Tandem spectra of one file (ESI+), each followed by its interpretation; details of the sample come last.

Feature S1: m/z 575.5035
- 55.055 (18) C4H7+,
- 57.070 (69) C4H9+,
- 67.054 (71) C5H7+,
- 69.070 (30) C5H9+,
- 71.086 (51) C5H11+,
- 79.054 (15) C6H7+,
- 81.070 (100) C6H9+,
- 83.086 (36) C6H11+,
- 85.101 (31) C6H13+,
- 91.054 (3),
- 93.070 (22) C7H9+,
- 95.086 (94) C7H11+,
- 96.089 (3),
- 97.065 (4),
- 97.101 (20) C7H13+,
- 99.080 (2),
- 105.070 (3),
- 107.086 (12) C8H11+,
- 109.101 (43) C8H13+,
- 111.081 (2),
- 119.086 (8) C9H11+,
- 121.101 (10),
- 123.117 (25) C9H15+,
- 133.101 (9) C10H13+,
- 135.117 (9) C10H15+,
- 137.133 (10) C10H17+,
- 147.116 (2),
- 149.133 (3),
- 151.149 (3),
- 161.133 (6) C12H17+,
- 163.148 (4),
- 175.148 (3),
- 239.237 (8) C16H31O+,
- 263.236 (7) C18H31O+,
- 460.408 (2),
- 575.503 (83) C37H67O4+ precursor
-> Composition C37H67O4+; not identified further. Likely class: Glycerolipids. Eluted at 8.0 min.

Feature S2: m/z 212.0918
- 55.018 (3),
- 57.070 (100) C4H9+,
- 69.070 (3),
- 70.065 (7) C4H8N+,
- 81.034 (3),
- 81.070 (4),
- 83.086 (3),
- 85.065 (16) C5H9O+,
- 88.076 (4),
- 93.070 (3),
- 95.086 (3),
- 97.065 (3),
- 107.086 (4),
- 110.060 (3),
- 128.034 (14) C5H6NO3+ loss of C5H8O,
- 129.019 (3),
- 137.060 (6) C8H9O2+ loss of C2H5NO2,
- 140.034 (13) C6H6NO3+ loss of C4H8O,
- 152.071 (4) C8H10NO2+ loss of C2H4O2,
- 153.055 (4),
- 154.050 (5) C7H8NO3+ loss of C3H6O,
- 155.054 (10),
- 156.066 (10) C7H10NO3+ loss of C3H4O,
- 159.029 (11),
- 167.107 (4),
- 170.081 (50) C8H12NO3+ loss of C2H2O,
- 170.096 (12),
- 170.118 (16),
- 171.084 (3),
- 171.100 (3),
- 172.097 (6),
- 193.122 (3),
- 194.081 (7) C10H12NO3+ loss of H2O,
- 194.117 (6),
- 195.065 (8) C10H11O4+ loss of NH3,
- 212.093 (14) C10H14NO4+ precursor
-> Composition C10H14NO4+; not identified further. Eluted at 7.9 min.

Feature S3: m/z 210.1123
- 57.070 (2),
- 79.054 (2),
- 81.070 (3),
- 83.049 (2),
- 95.049 (2),
- 97.065 (2),
- 107.086 (2),
- 112.039 (17) C5H6NO2+ loss of C6H10O,
- 123.044 (2),
- 123.081 (2),
- 126.055 (2),
- 133.101 (2),
- 137.060 (3),
- 149.060 (2),
- 150.055 (4) C8H8NO2+ loss of C3H8O,
- 151.039 (8) C8H7O3+ loss of C3H9N,
- 151.076 (2),
- 151.112 (2),
- 152.042 (2),
- 154.050 (100) C7H8NO3+ loss of C4H8,
- 155.054 (4),
- 159.029 (5),
- 164.070 (3),
- 164.107 (3),
- 167.070 (5) C9H11O3+ loss of C2H5N,
- 168.065 (15) C8H10NO3+ loss of C3H6,
- 168.101 (4),
- 169.050 (13),
- 170.081 (4),
- 170.097 (4),
- 170.118 (5),
- 182.081 (7) C9H12NO3+ loss of C2H4,
- 191.070 (2),
- 192.101 (2),
- 193.086 (2),
- 210.112 (10) C11H16NO3+ precursor
-> Composition C11H16NO3+; not identified further. Eluted at 7.4 min.

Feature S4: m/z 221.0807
- 58.066 (9),
- 69.034 (18) C4H5O+,
- 81.070 (6) C6H9+,
- 83.049 (5) C5H7O+,
- 91.054 (7) C7H7+,
- 93.070 (5) C7H9+,
- 95.086 (6),
- 105.070 (6) C8H9+,
- 107.086 (5) C8H11+,
- 109.101 (5),
- 111.044 (31) C6H7O2+,
- 119.049 (12) C8H7O+,
- 119.086 (8) C9H11+,
- 120.044 (21),
- 121.065 (4) C8H9O+,
- 133.065 (5) C9H9O+ loss of C3H4O3,
- 138.055 (5),
- 147.081 (10) C10H11O+ loss of C2H2O3,
- 147.117 (5),
- 149.060 (5) C9H9O2+ loss of C3H4O2,
- 161.060 (9) C10H9O2+ loss of C2H4O2,
- 161.096 (6),
- 161.132 (7),
- 163.039 (5) C9H7O3+ loss of C3H6O,
- 175.075 (20) C11H11O2+ loss of CH2O2,
- 175.112 (8),
- 178.123 (13),
- 179.069 (8),
- 180.065 (10),
- 180.102 (23),
- 181.085 (8),
- 193.086 (10) C11H13O3+ loss of CO,
- 198.978 (6),
- 203.070 (13) C12H11O3+ loss of H2O,
- 203.143 (5),
- 221.081 (100) C12H13O4+ precursor
-> Composition C12H13O4+; not identified further. Possibly formed in the source. Eluted at 8.4 min.

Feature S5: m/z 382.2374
- 81.070 (11) C6H9+,
- 93.070 (3) C7H9+,
- 95.086 (5) C7H11+,
- 98.024 (8) C4H4NO2+,
- 100.039 (3) C4H6NO2+,
- 119.086 (3) C9H11+,
- 138.055 (4) C7H8NO2+,
- 145.101 (6) C11H13+,
- 152.071 (4) C8H10NO2+,
- 171.117 (4) C13H15+,
- 173.133 (4) C13H17+,
- 178.086 (21) C10H12NO2+,
- 183.116 (4) C14H15+,
- 197.132 (4) C15H17+,
- 199.149 (8) C15H19+,
- 211.148 (5) C16H19+,
- 213.164 (6) C16H21+,
- 227.144 (5) C16H19O+,
- 239.180 (15) C18H23+,
- 240.185 (4),
- 241.196 (4) C18H25+,
- 258.149 (7) C16H20NO2+,
- 270.149 (9) C17H20NO2+,
- 279.174 (5) C20H23O+,
- 281.190 (7) C20H25O+,
- 282.149 (4) C18H20NO2+,
- 288.160 (5) C17H22NO3+ loss of C7H10,
- 296.165 (10) C19H22NO2+ loss of C5H10O,
- 302.176 (12) C18H24NO3+ loss of C6H8,
- 307.170 (5) C21H23O2+ loss of C3H9NO,
- 314.175 (20) C19H24NO3+ loss of C5H8,
- 338.211 (14) C22H28NO2+ loss of C2H4O,
- 340.191 (10) C21H26NO3+ loss of C3H6,
- 341.136 (14),
- 364.226 (5),
- 382.237 (100) C24H32NO3+ precursor
-> Composition C24H32NO3+; not identified further. Eluted at 7.9 min.
Possible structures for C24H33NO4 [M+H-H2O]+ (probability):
Altersetin, CC=CC=CC1C=CC2CC(C)CCC2C1(C)C(O)=C1C(=O)NC(C(C)O)C1=O, p=30%
other, p=70%

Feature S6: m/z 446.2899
- 85.065 (16) C5H9O+,
- 91.054 (7) C7H7+,
- 95.086 (14) C7H11+,
- 100.112 (5) C6H14N+,
- 105.070 (22) C8H9+,
- 109.101 (9) C8H13+,
- 119.086 (16) C9H11+,
- 124.039 (5) C6H6NO2+,
- 138.019 (11) C6H4NO3+,
- 159.117 (8) C12H15+,
- 161.133 (63) C12H17+,
- 168.102 (21) C9H14NO2+,
- 170.118 (19) C9H16NO2+,
- 173.132 (9) C13H17+,
- 182.118 (11) C10H16NO2+,
- 189.128 (14) C13H17O+,
- 194.081 (8) C10H12NO3+,
- 194.118 (9) C11H16NO2+,
- 196.097 (11) C10H14NO3+,
- 212.092 (10) C10H14NO4+,
- 214.107 (100) C10H16NO4+,
- 215.111 (9),
- 215.179 (11) C16H23+,
- 233.190 (9) C16H25O+,
- 261.185 (17) C17H25O2+,
- 267.174 (9) C19H23O+,
- 269.189 (11),
- 285.185 (10) C19H25O2+,
- 287.201 (9) C19H27O2+,
- 356.222 (11) C22H30NO3+ loss of C4H10O2,
- 392.260 (12) C26H34NO2+ loss of 3 H2O,
- 409.278 (9),
- 410.269 (29) C26H36NO3+ loss of 2 H2O,
- 428.279 (47) C26H38NO4+ loss of H2O,
- 429.287 (13) C26H39NO4+•,
- 446.291 (24) C26H40NO5+ precursor
-> Likely formula C26H39NO5 ([M+H]+, ion C26H40NO5+). Eluted at 8.5 min.

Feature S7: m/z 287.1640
- 57.070 (2),
- 67.054 (1),
- 69.034 (5) C4H5O+,
- 81.070 (3),
- 93.070 (2),
- 95.086 (2),
- 105.070 (3),
- 107.086 (2),
- 109.101 (2),
- 113.060 (100) C6H9O2+,
- 114.063 (3),
- 119.085 (2),
- 131.086 (1),
- 133.101 (3),
- 135.117 (2),
- 139.039 (3),
- 145.101 (1),
- 157.101 (1),
- 165.055 (27) C9H9O3+,
- 191.071 (2),
- 193.086 (2),
- 205.086 (2),
- 209.133 (2),
- 219.102 (2),
- 227.143 (1),
- 231.102 (3),
- 232.109 (4),
- 233.117 (2),
- 245.128 (1),
- 245.154 (1),
- 246.133 (1),
- 255.138 (2),
- 264.144 (1),
- 269.081 (5),
- 269.154 (1),
- 287.165 (22) C18H23O3+ precursor
-> Composition C18H23O3+; not identified further. Eluted at 7.8 min.

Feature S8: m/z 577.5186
- 55.055 (26) C4H7+,
- 57.070 (87) C4H9+,
- 58.073 (4),
- 67.054 (59) C5H7+,
- 68.058 (3),
- 69.070 (58) C5H9+,
- 71.049 (2),
- 71.086 (66) C5H11+,
- 72.089 (3),
- 79.054 (10) C6H7+,
- 81.070 (74) C6H9+,
- 82.073 (7),
- 83.086 (60) C6H11+,
- 84.089 (7),
- 85.065 (2),
- 85.101 (40) C6H13+,
- 93.070 (21) C7H9+,
- 95.086 (100) C7H11+,
- 96.089 (12),
- 97.101 (34) C7H13+,
- 105.070 (3),
- 107.086 (12) C8H11+,
- 109.101 (48) C8H13+,
- 110.104 (3),
- 111.117 (12) C8H15+,
- 121.101 (24),
- 123.117 (24) C9H15+,
- 125.097 (2),
- 135.117 (17) C10H15+,
- 137.133 (7) C10H17+,
- 149.132 (9) C11H17+,
- 239.237 (11) C16H31O+,
- 247.243 (2),
- 265.253 (9) C18H33O+,
- 492.703 (2),
- 577.518 (91) C37H69O4+ precursor
-> Best ion formula, uncertain: C37H69O4+. Eluted at 8.3 min.

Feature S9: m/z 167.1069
- 67.054 (5) C5H7+,
- 69.070 (2) C5H9+ loss of C5H6O2,
- 79.054 (28) C6H7+ loss of C4H8O2,
- 81.070 (12) C6H9+ loss of C4H6O2,
- 83.049 (4) C5H7O+ loss of C5H8O,
- 84.081 (3),
- 84.960 (3),
- 85.028 (7) C4H5O2+ loss of C6H10,
- 91.054 (3) C7H7+ loss of C3H8O2,
- 93.070 (17) C7H9+ loss of C3H6O2,
- 95.086 (3) C7H11+ loss of C3H4O2,
- 97.065 (14) C6H9O+ loss of C4H6O,
- 107.049 (5) C7H7O+ loss of C3H8O,
- 107.086 (11) C8H11+ loss of C2H4O2,
- 111.044 (14) C6H7O2+ loss of C4H8,
- 121.065 (5) C8H9O+ loss of C2H6O,
- 121.101 (35),
- 123.081 (5) C8H11O+ loss of C2H4O,
- 125.060 (44) C7H9O2+ loss of C3H6,
- 125.096 (3) C8H13O+ loss of C2H2O,
- 125.964 (3),
- 125.973 (4),
- 126.055 (7),
- 126.064 (3),
- 126.972 (3),
- 127.039 (7),
- 127.074 (3),
- 131.085 (5) C10H11+ loss of 2 H2O,
- 139.075 (3) C8H11O2+ loss of C2H4,
- 140.951 (4),
- 144.983 (3),
- 149.023 (4),
- 149.060 (10),
- 149.096 (17) C10H13O+ loss of H2O,
- 150.055 (8),
- 167.107 (100) C10H15O2+ precursor
-> Composition C10H15O2+; not identified further. Eluted at 8.5 min.

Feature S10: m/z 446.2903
- 69.070 (8) C5H9+,
- 85.065 (7) C5H9O+,
- 95.086 (8) C7H11+,
- 100.112 (10) C6H14N+,
- 105.070 (19) C8H9+,
- 107.086 (4) C8H11+,
- 109.101 (8) C8H13+,
- 113.060 (10) C6H9O2+,
- 119.086 (10) C9H11+,
- 138.019 (8),
- 145.101 (8) C11H13+,
- 147.117 (7) C11H15+,
- 161.133 (65) C12H17+,
- 168.102 (20) C9H14NO2+,
- 170.117 (20) C9H16NO2+,
- 182.118 (12) C10H16NO2+,
- 186.113 (9) C9H16NO3+,
- 189.128 (11) C13H17O+,
- 196.098 (11) C10H14NO3+,
- 212.092 (9) C10H14NO4+,
- 214.107 (100) C10H16NO4+,
- 215.111 (7),
- 215.180 (10) C16H23+,
- 233.191 (9),
- 243.174 (16) C17H23O+,
- 261.185 (14) C17H25O2+,
- 269.191 (4),
- 338.211 (7),
- 356.222 (16) C22H30NO3+ loss of C4H10O2,
- 392.261 (9),
- 400.285 (9) C25H38NO3+ loss of CH2O2,
- 410.271 (25),
- 411.282 (4),
- 428.279 (43) C26H38NO4+ loss of H2O,
- 429.290 (13),
- 446.290 (8) C26H40NO5+ precursor
-> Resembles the [M+H]+ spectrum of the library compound (CCC(C)c1c(O)c(C(=O)C2C3C(C)CC(C)CC3C=CC2C2(C)OC2C)c(O)n1C, m/z 430.2952); the precursor differs by +O. So [M+H]+ of C26H39NO5. Likely change: an extra oxygen (hydroxylated or oxidized form). The scaffold is a hypothesis. Eluted at 7.7 min.

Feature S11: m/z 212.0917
- 57.070 (100) C4H9+,
- 70.065 (8) C4H8N+,
- 81.034 (3),
- 81.070 (5) C6H9+,
- 83.086 (3),
- 85.065 (19) C5H9O+,
- 88.076 (4),
- 93.070 (4),
- 95.049 (2),
- 97.065 (4),
- 107.086 (3),
- 109.065 (2),
- 111.080 (3),
- 125.060 (3),
- 128.034 (14) C5H6NO3+ loss of C5H8O,
- 137.060 (5) C8H9O2+ loss of C2H5NO2,
- 140.034 (15) C6H6NO3+ loss of C4H8O,
- 152.071 (6) C8H10NO2+ loss of C2H4O2,
- 153.055 (5) C8H9O3+ loss of C2H5NO,
- 153.091 (3),
- 154.050 (5) C7H8NO3+ loss of C3H6O,
- 155.053 (9),
- 156.066 (9) C7H10NO3+ loss of C3H4O,
- 159.029 (10),
- 167.107 (4),
- 170.081 (53) C8H12NO3+ loss of C2H2O,
- 170.096 (11),
- 170.117 (15),
- 171.084 (3),
- 171.100 (3),
- 172.097 (5),
- 193.122 (3),
- 194.081 (8) C10H12NO3+ loss of H2O,
- 194.117 (5),
- 195.065 (7) C10H11O4+ loss of NH3,
- 212.092 (15) C10H14NO4+ precursor
-> Composition C10H14NO4+; not identified further. Eluted at 7.3 min.

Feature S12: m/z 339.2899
- 55.055 (19) C4H7+,
- 57.034 (14) C3H5O+,
- 57.070 (27) C4H9+,
- 60.045 (19),
- 67.054 (23) C5H7+,
- 69.070 (48) C5H9+,
- 69.984 (9),
- 71.086 (12) C5H11+,
- 79.054 (4) C6H7+,
- 81.070 (41) C6H9+,
- 83.086 (45) C6H11+,
- 85.101 (7) C6H13+,
- 93.070 (17) C7H9+,
- 95.086 (45) C7H11+,
- 97.065 (8) C6H9O+,
- 97.101 (28) C7H13+,
- 107.086 (19) C8H11+,
- 109.101 (23) C8H13+,
- 111.117 (10) C8H15+,
- 121.101 (23),
- 123.117 (11) C9H15+,
- 135.117 (22) C10H15+,
- 145.101 (14) C11H13+,
- 149.133 (9) C11H17+,
- 163.149 (7) C12H19+,
- 171.117 (8) C13H15+,
- 196.134 (11),
- 231.955 (4),
- 233.953 (8),
- 240.969 (7),
- 241.970 (13),
- 280.263 (13),
- 296.164 (8),
- 298.274 (33),
- 309.186 (9),
- 339.290 (100) C21H39O3+ precursor
-> Composition C21H39O3+; not identified further. Likely class: Glycerolipids. Eluted at 7.4 min.

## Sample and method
Mass spectrometer: Q Exactive
Method: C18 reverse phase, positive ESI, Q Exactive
Run type: blank
Data set: Chemical and Genetic Fungal Diversity
